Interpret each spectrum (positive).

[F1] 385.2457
86.0962/9% [C5H12N+] | 127.0864/16% [C6H11N2O+] | 155.0815/15% [C7H11N2O2+] | 169.1338/5% [C9H17N2O+] | 171.1130/5% [C8H15N2O2+] | 215.1398/100% [C10H19N2O3+] | 216.1422/13% | 254.1501/2% | 268.1662/6% | 272.1613/54% | 273.1641/7% | 339.2397/5% [C17H31N4O3+ (CH2O2 lost)] | 385.2456/14% [C18H33N4O5+ (precursor)]
ID: Ion C18H33N4O5+, likely [M+H]+ of C18H32N4O5; structure open. Likely class: Polypeptides. Eluted at 138 s.
Chance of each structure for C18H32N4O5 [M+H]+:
CCC(C)C(N)C(=O)NCC(=O)N1CCCC1C(=O)NC(C(=O)O)C(C)C (in silico) 0.11
CC(C)CC(N)C(=O)NCC(=O)N1CCCC1C(=O)NC(C(=O)O)C(C)C (in silico) 0.11
other 0.78

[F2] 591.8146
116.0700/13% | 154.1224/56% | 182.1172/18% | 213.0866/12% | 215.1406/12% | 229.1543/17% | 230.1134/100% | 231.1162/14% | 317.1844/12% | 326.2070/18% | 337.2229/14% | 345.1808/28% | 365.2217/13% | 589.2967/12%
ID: No annotation. Eluted at 184 s.

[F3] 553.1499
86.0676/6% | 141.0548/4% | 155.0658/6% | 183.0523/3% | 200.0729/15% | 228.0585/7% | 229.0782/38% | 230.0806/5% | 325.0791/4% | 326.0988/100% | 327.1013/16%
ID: No annotation. Eluted at 151 s.

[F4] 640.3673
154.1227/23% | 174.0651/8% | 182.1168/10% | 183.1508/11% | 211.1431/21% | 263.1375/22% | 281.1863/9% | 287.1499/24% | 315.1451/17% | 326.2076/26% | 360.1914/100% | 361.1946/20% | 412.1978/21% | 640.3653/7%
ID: Unknown. Eluted at 197 s.

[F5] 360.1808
103.0383/32% [C4H7O3+] | 155.0725/31% [C11H9N+•] | 156.0798/26% [C11H10N+] | 167.0713/32% | 168.0799/31% [C12H10N+] | 170.0981/24% | 182.0986/23% | 214.0852/25% [C13H12NO2+] | 258.1467/31% [C16H20NO2+] | 270.1468/61% [C17H20NO2+ (C3H6O3 lost)] | 282.1472/55% [C18H20NO2+ (C2H6O3 lost)] | 300.1584/61% [C18H22NO3+ (C2H4O2 lost)] | 314.1773/22% | 360.1791/100% [C20H26NO5+ (precursor)]
ID: Ion C20H26NO5+, likely [M+H]+ of C20H25NO5; structure open. Eluted at 191 s.

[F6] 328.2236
84.0795/6% [C5H10N+] | 86.0960/17% [C5H12N+] | 104.0524/5% | 110.0710/3% | 169.1342/10% [C9H17N2O+] | 175.0910/3% | 183.1487/5% [C10H19N2O+] | 197.1286/11% [C10H17N2O2+] | 211.1442/5% [C11H19N2O2+] | 215.1392/33% [C10H19N2O3+] | 229.1551/100% [C11H21N2O3+ (C5H9NO lost)] | 230.1580/8% | 244.1655/6% [C11H22N3O3+ (C5H8O lost)] | 328.2239/23% [C16H30N3O4+ (precursor)]
ID: Ion C16H30N3O4+, likely [M+H]+ of C16H29N3O4; structure open. Likely class: Carboxylic acids and derivatives. Eluted at 131 s.
Chance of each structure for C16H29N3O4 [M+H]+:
Diprotin B, CC(C)CC(NC(=O)C1CCCN1C(=O)C(N)C(C)C)C(=O)O 0.50
CCC(C)C(NC(=O)C1CCCN1C(=O)C(N)C(C)C)C(=O)O 0.31
other 0.19

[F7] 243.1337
84.0441/41% [C4H6NO+] | 86.0968/90% [C5H12N+] | 87.1013/6% | 120.0792/30% | 128.0735/6% | 129.0693/17% [C10H9+] | 130.0495/7% [C5H8NO3+] | 157.0207/6% | 197.1295/100% [C10H17N2O2+ (CH2O2 lost)] | 198.1308/6% | 217.1244/9% | 225.1239/25% [C11H17N2O3+ (H2O lost)] | 226.1302/12% | 236.0996/9%
ID: Ion C11H19N2O4+, likely [M+H]+ of C11H18N2O4; structure open. Likely class: Carboxylic acids and derivatives. Eluted at 111 s.
Chance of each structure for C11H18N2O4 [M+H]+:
CC(C)CC1NC(=O)C(CCC(=O)O)NC1=O 0.38
Pyroglutamylleucine, CC(C)CC(NC(=O)C1CCC(=O)N1)C(=O)O 0.06
3-(5-butan-2-yl-3,6-dioxopiperazin-2-yl)propanoic acid, CCC(C)C1NC(=O)C(CCC(=O)O)NC1=O 0.06
other 0.50

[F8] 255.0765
128.0514/7% | 140.0492/12% [C10H6N+] | 154.0653/37% [C11H8N+] | 181.0758/100% [C12H9N2+ (C2H2O3 lost)] | 182.0596/5% [C12H8NO+ (C2H3NO2 lost)] | 182.0791/8% | 209.0705/64% [C13H9N2O+ (CH2O2 lost)] | 210.0847/5% | 227.0825/68% [C13H11N2O2+ (CO lost)] | 228.0796/5% | 237.0671/58% [C14H9N2O2+ (H2O lost)] | 238.0706/13% | 250.0965/7% | 255.0768/61% [C14H11N2O3+ (precursor)]
ID: Ion C14H11N2O3+, likely [M+H]+ of C14H10N2O3; structure open. Eluted at 189 s.
Chance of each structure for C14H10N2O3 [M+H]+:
9H-Pyrido(3,4-b)indole-3-carboxylic acid, 1-acetyl-, CC(=O)c1nc(C(=O)O)cc2c1[nH]c1ccccc12 0.09
O=C(O)c1cc2c([nH]c3ccccc32)c(C=CO)n1 (in silico) 0.08
other 0.83

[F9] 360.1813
103.0389/31% [C4H7O3+] | 156.0813/20% [C11H10N+] | 167.0740/10% | 168.0815/16% [C12H10N+] | 254.1565/11% | 258.1488/27% [C16H20NO2+] | 270.1498/74% [C17H20NO2+ (C3H6O3 lost)] | 282.1496/46% [C18H20NO2+ (C2H6O3 lost)] | 296.1656/15% [C19H22NO2+ (CH2O2 + H2O lost)] | 300.1600/84% [C18H22NO3+ (C2H4O2 lost)] | 301.1623/12% | 314.1735/15% [C19H24NO3+ (CH2O2 lost)] | 324.1594/15% [C20H22NO3+ (2 H2O lost)] | 360.1805/100% [C20H26NO5+ (precursor)]
ID: Ion C20H26NO5+, likely [M+H]+ of C20H25NO5; structure open. Eluted at 190 s.

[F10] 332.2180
86.0962/88% [C5H12N+] | 118.0856/9% [C5H12NO2+] | 142.1230/8% [C8H16NO+] | 173.1279/10% [C8H17N2O2+] | 185.1644/16% [C10H21N2O+] | 187.1442/69% [C9H19N2O2+] | 188.1464/6% | 197.1288/6% [C10H17N2O2+] | 213.1595/6% [C11H21N2O2+] | 215.1392/70% [C10H19N2O3+] | 219.1340/100% [C9H19N2O4+] | 220.1373/9% | 314.2083/7% [C15H28N3O4+ (H2O lost)] | 332.2180/7% [C15H30N3O5+ (precursor)]
ID: Ion C15H30N3O5+, likely [M+H]+ of C15H29N3O5; structure open. Eluted at 132 s.

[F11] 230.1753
86.0697/2% | 86.0961/84% [C5H12N+] | 87.1005/5% | 97.1025/2% | 99.0809/9% [C6H11O+] | 125.0690/3% | 132.1019/100% [C6H14NO2+ (C6H10O lost)] | 144.0809/4% | 173.0798/2% | 181.0987/10% | 184.1414/3% | 184.1688/8% [C11H22NO+ (CH2O2 lost)] | 185.1756/3% | 217.1554/2%
ID: Ion C12H24NO3+, likely [M+H]+ of C12H23NO3; structure open. Likely class: Carboxylic acids and derivatives. Eluted at 190 s.

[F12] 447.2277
86.0961/57% [C5H12N+] | 104.0526/34% [C4H10NS+] | 110.0699/15% [C5H8N3+] | 183.1493/52% [C10H19N2O+] | 201.1050/29% [C9H17N2OS+] | 211.1442/33% [C11H19N2O2+] | 219.1345/13% [C9H19N2O4+] | 229.1004/37% | 316.1867/72% [C14H26N3O5+] | 317.1883/11% | 328.6929/13% | 342.1860/56% [C16H28N3O3S+] | 419.7169/12% | 447.2270/100% [C19H35N4O6S+ (precursor)]
ID: Ion C19H35N4O6S+, likely [M+H]+ of C19H34N4O6S; structure open. Eluted at 118 s.
Chance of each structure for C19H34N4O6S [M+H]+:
CSCCC(N)C(=O)N1CCCC1C(=O)NC(CC(C)C)C(=O)NC(CO)C(=O)O (in silico) 0.08
CCC(C)C(NC(=O)C1CCCN1C(=O)C(N)CCSC)C(=O)NC(CO)C(=O)O (in silico) 0.07
other 0.85

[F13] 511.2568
130.0650/31% [C9H8N+] | 131.0687/3% | 158.0585/2% | 227.1184/53% [C14H15N2O+] | 228.1215/8% | 229.1548/17% [C11H21N2O3+] | 230.1593/2% | 255.1131/100% [C15H15N2O2+] | 256.1159/15% | 283.1085/39% [C16H15N2O3+] | 284.1117/7% | 380.1616/5%
ID: Ion C27H35N4O6+, likely [M+H]+ of C27H34N4O6; structure open. Eluted at 180 s.

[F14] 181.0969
84.0437/4% [C4H6NO+ (C5H7NO lost)] | 84.0554/4% | 87.1051/3% | 115.0520/3% | 116.9418/3% | 119.0403/3% | 125.0711/33% [C6H9N2O+ (C3H4O lost)] | 138.1245/2% | 153.0656/4% [C7H9N2O2+ (C2H4 lost)] | 153.1013/11% [C8H13N2O+ (CO lost)] | 154.1072/2% | 155.9681/2% | 159.0262/4% | 181.0974/100% [C9H13N2O2+ (precursor)]
ID: Ion formula C9H13N2O2+; adduct and structure open. May be an in-source fragment. Eluted at 115 s.

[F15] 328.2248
86.0964/2% | 169.1346/9% | 197.1292/12% [C10H17N2O2+] | 229.1558/100% [C11H21N2O3+ (C5H9NO lost)] | 230.1584/10% | 328.2247/18% [C16H30N3O4+ (precursor)]
ID: Ion C16H30N3O4+, likely [M+H]+ of C16H29N3O4; structure open. Likely class: Carboxylic acids and derivatives. Eluted at 134 s.
Chance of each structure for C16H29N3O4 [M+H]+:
Diprotin B, CC(C)CC(NC(=O)C1CCCN1C(=O)C(N)C(C)C)C(=O)O 0.50
CCC(C)C(NC(=O)C1CCCN1C(=O)C(N)C(C)C)C(=O)O 0.31
other 0.19

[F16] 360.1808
103.0388/45% [C4H7O3+] | 155.0739/24% | 156.0813/60% [C11H10N+] | 167.0725/39% [C12H9N+•] | 168.0812/37% [C12H10N+] | 170.0954/25% [C12H12N+] | 258.1486/24% [C16H20NO2+] | 270.1479/88% [C17H20NO2+ (C3H6O3 lost)] | 282.1501/47% [C18H20NO2+ (C2H6O3 lost)] | 296.1639/20% [C19H22NO2+ (CH2O2 + H2O lost)] | 300.1594/87% [C18H22NO3+ (C2H4O2 lost)] | 314.1756/29% [C19H24NO3+ (CH2O2 lost)] | 324.1575/20% [C20H22NO3+ (2 H2O lost)] | 360.1809/100% [C20H26NO5+ (precursor)]
ID: Ion C20H26NO5+, likely [M+H]+ of C20H25NO5; structure open. Eluted at 190 s.

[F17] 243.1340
84.0434/33% [C4H6NO+] | 84.0799/11% [C5H10N+] | 86.0966/64% [C5H12N+] | 120.0787/6% | 129.0647/10% [C5H9N2O2+] | 130.0501/9% [C5H8NO3+] | 141.0706/7% | 147.1142/7% | 197.1278/100% [C10H17N2O2+ (CH2O2 lost)] | 198.1320/16% | 217.1373/11% | 225.1226/85% [C11H17N2O3+ (H2O lost)] | 228.0972/6% | 243.1341/8% [C11H19N2O4+ (precursor)]
ID: Ion C11H19N2O4+, likely [M+H]+ of C11H18N2O4; structure open. Likely class: Carboxylic acids and derivatives. Eluted at 120 s.
Chance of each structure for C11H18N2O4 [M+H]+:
CC(C)CC1NC(=O)C(CCC(=O)O)NC1=O 0.38
Pyroglutamylleucine, CC(C)CC(NC(=O)C1CCC(=O)N1)C(=O)O 0.06
3-(5-butan-2-yl-3,6-dioxopiperazin-2-yl)propanoic acid, CCC(C)C1NC(=O)C(CCC(=O)O)NC1=O 0.06
other 0.50

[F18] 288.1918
86.0962/100% [C5H12N+] | 87.0992/5% | 118.0864/7% [C5H12NO2+] | 120.0803/3% | 129.1017/21% [C6H13N2O+] | 132.1017/3% | 143.1174/10% [C7H15N2O+] | 157.0963/7% [C7H13N2O2+] | 171.1127/21% [C8H15N2O2+] | 172.1168/3% | 175.1076/25% [C7H15N2O3+] | 288.1925/5% [C13H26N3O4+ (precursor)]
ID: Ion C13H26N3O4+, likely [M+H]+ of C13H25N3O4; structure open. Eluted at 106 s.
Chance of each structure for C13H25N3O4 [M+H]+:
Gly-Val-Leu, CC(C)CC(NC(=O)C(NC(=O)CN)C(C)C)C(=O)O 0.10
Gly-Leu-Val, CC(C)CC(NC(=O)CN)C(=O)NC(C(=O)O)C(C)C 0.08
Leu-Gly-Val, CC(C)CC(N)C(=O)NCC(=O)NC(C(=O)O)C(C)C 0.07
Gly-Ile-Val, CCC(C)C(NC(=O)CN)C(=O)NC(C(=O)O)C(C)C 0.06
Gly-Val-Ile, CCC(C)C(NC(=O)C(NC(=O)CN)C(C)C)C(=O)O 0.05
other 0.64

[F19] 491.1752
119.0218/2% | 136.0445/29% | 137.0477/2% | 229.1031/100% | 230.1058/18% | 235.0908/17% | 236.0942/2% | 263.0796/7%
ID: Unknown. Eluted at 148 s.

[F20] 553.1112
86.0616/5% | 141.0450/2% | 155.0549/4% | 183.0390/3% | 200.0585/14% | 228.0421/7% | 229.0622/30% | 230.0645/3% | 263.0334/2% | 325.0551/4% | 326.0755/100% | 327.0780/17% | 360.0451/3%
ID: No confident match or formula. Eluted at 153 s.

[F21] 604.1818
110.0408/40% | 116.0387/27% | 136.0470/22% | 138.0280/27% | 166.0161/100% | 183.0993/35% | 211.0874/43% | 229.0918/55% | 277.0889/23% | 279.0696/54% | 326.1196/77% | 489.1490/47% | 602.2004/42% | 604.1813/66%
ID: No confident match or formula. Eluted at 160 s.

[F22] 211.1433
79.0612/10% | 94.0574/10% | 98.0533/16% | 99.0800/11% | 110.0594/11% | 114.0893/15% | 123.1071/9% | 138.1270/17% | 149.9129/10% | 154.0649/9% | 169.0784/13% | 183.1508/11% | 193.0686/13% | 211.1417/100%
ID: Unknown. Eluted at 200 s.

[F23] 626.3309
116.0701/24% [C5H10NO2+] | 183.1499/36% [C10H19N2O+] | 188.0446/71% [C9H6N3O2+] | 189.0492/12% | 206.0549/40% [C9H8N3O3+] | 211.1425/65% | 229.1537/20% [C11H21N2O3+] | 273.1339/100% | 274.1377/14% | 301.1280/42% | 326.2075/73% | 398.1798/49% | 399.1832/19% | 511.2596/13% [C30H33N5O3+•]
ID: Ion C31H44N7O7+, likely [M+H]+ of C31H43N7O7; structure open. Likely class: Carboxylic acids and derivatives. Eluted at 199 s.

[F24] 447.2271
86.0962/41% [C5H12N+] | 104.0524/29% [C4H10NS+] | 181.0965/7% [C9H13N2O2+] | 183.1498/26% [C10H19N2O+] | 201.1049/26% [C9H17N2OS+] | 211.1437/23% [C11H19N2O2+] | 219.1345/16% [C9H19N2O4+] | 229.1005/41% | 230.1043/5% | 316.1867/88% [C14H26N3O5+] | 317.1890/14% | 342.1840/56% [C16H28N3O3S+] | 343.1873/9% | 447.2270/100% [C19H35N4O6S+ (precursor)]
ID: Ion C19H35N4O6S+, likely [M+H]+ of C19H34N4O6S; structure open. Eluted at 120 s.
Chance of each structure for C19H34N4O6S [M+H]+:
CSCCC(N)C(=O)N1CCCC1C(=O)NC(CC(C)C)C(=O)NC(CO)C(=O)O (in silico) 0.08
CCC(C)C(NC(=O)C1CCCN1C(=O)C(N)CCSC)C(=O)NC(CO)C(=O)O (in silico) 0.07
other 0.85

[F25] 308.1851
91.0530/7% [C7H7+ benzyl/tropylium] | 119.0489/6% [C8H7O+] | 123.0443/10% [C7H7O2+] | 127.1106/8% [C8H15O+ from *C(=O)CCCCCCC] | 136.0756/84% [C8H10NO+ tyrosine immonium] | 137.0575/3% | 137.0754/8% | 147.0458/4% | 165.0547/38% [C9H9O3+ from *C(Cc1ccc(O)cc1)C(=O)O] | 166.0604/2% | 182.0807/100% [C9H12NO3+ from *NC(Cc1ccc(O)cc1)C(=O)O] | 183.0838/10% | 262.1843/4% | 306.2161/4%
ID: [M+H]+ of Tyr-C8:0 (C17H25NO4); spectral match. CCCCCCCC(=O)NC(Cc1ccc(O)cc1)C(=O)O. Compound class: Organic acids and derivatives > Carboxylic acids and derivatives. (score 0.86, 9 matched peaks). Eluted at 193 s.

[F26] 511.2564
116.0700/6% [C5H10NO2+] | 120.0814/5% | 130.0647/48% [C9H8N+] | 131.0674/5% | 158.0605/4% [C10H8NO+] | 227.1180/72% [C14H15N2O+] | 228.1228/8% | 229.1562/17% [C14H19N3+•] | 245.1132/9% [C10H17N2O5+] | 255.1134/100% [C15H15N2O2+] | 256.1166/12% | 283.1086/45% [C16H15N2O3+] | 284.1083/9% | 380.1637/8% [C26H22NO2+]
ID: Ion C27H35N4O6+, likely [M+H]+ of C27H34N4O6; structure open. Eluted at 181 s.

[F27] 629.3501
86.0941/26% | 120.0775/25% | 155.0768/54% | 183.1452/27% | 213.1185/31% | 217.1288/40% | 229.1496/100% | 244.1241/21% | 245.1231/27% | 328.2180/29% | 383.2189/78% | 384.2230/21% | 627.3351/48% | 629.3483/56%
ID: No confident match or formula. Eluted at 164 s.

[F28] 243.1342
84.0438/52% [C4H6NO+] | 84.0810/21% [C5H10N+] | 86.0963/100% [C5H12N+] | 87.0985/10% | 110.0682/8% | 120.0815/19% | 129.0674/12% | 129.1001/8% | 147.1134/9% [C6H15N2O2+ (C5H4O2 lost)] | 197.1264/96% | 217.1315/20% | 225.1236/85% [C11H17N2O3+ (H2O lost)] | 236.1432/7% | 243.1355/13% [C11H19N2O4+ (precursor)]
ID: Ion C11H19N2O4+, likely [M+H]+ of C11H18N2O4; structure open. Likely class: Carboxylic acids and derivatives. Eluted at 121 s.
Chance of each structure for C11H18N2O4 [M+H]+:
CC(C)CC1NC(=O)C(CCC(=O)O)NC1=O 0.38
Pyroglutamylleucine, CC(C)CC(NC(=O)C1CCC(=O)N1)C(=O)O 0.06
3-(5-butan-2-yl-3,6-dioxopiperazin-2-yl)propanoic acid, CCC(C)C1NC(=O)C(CCC(=O)O)NC1=O 0.06
other 0.50

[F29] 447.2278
86.0965/45% [C5H12N+] | 104.0528/32% [C4H10NS+] | 147.0759/6% [C5H11N2O3+] | 181.0961/5% [C9H13N2O2+] | 183.1492/31% [C10H19N2O+] | 201.1059/26% [C9H17N2OS+] | 211.1441/26% [C11H19N2O2+] | 219.1333/14% [C9H19N2O4+] | 229.1012/42% | 316.1870/82% [C14H26N3O5+] | 317.1898/9% | 342.1847/60% [C16H28N3O3S+] | 343.1891/8% | 447.2269/100% [C19H35N4O6S+ (precursor)]
ID: Ion C19H35N4O6S+, likely [M+H]+ of C19H34N4O6S; structure open. Eluted at 120 s.
Chance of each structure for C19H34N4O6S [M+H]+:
CSCCC(N)C(=O)N1CCCC1C(=O)NC(CC(C)C)C(=O)NC(CO)C(=O)O (in silico) 0.08
CCC(C)C(NC(=O)C1CCCN1C(=O)C(N)CCSC)C(=O)NC(CO)C(=O)O (in silico) 0.07
other 0.85

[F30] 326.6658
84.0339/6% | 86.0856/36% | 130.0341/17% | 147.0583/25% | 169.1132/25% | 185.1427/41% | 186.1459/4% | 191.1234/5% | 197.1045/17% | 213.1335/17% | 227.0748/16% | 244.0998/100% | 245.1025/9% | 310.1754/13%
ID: Unassigned. Eluted at 146 s.

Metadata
Source given for the study: Homo sapiens
Instrument: maXis
Preparation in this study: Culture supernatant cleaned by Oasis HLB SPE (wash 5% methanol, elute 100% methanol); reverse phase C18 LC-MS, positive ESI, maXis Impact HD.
Strain: Staphylococcus aureus MRSA177
Material: culture supernatant
Method: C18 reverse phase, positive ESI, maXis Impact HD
Medium: tryptic soy broth
Extract: SPE, 100% methanol elution
Setting: aerobic
Dataset: HMP cultures full set
Tags: bacteria, cultures, gut
Repository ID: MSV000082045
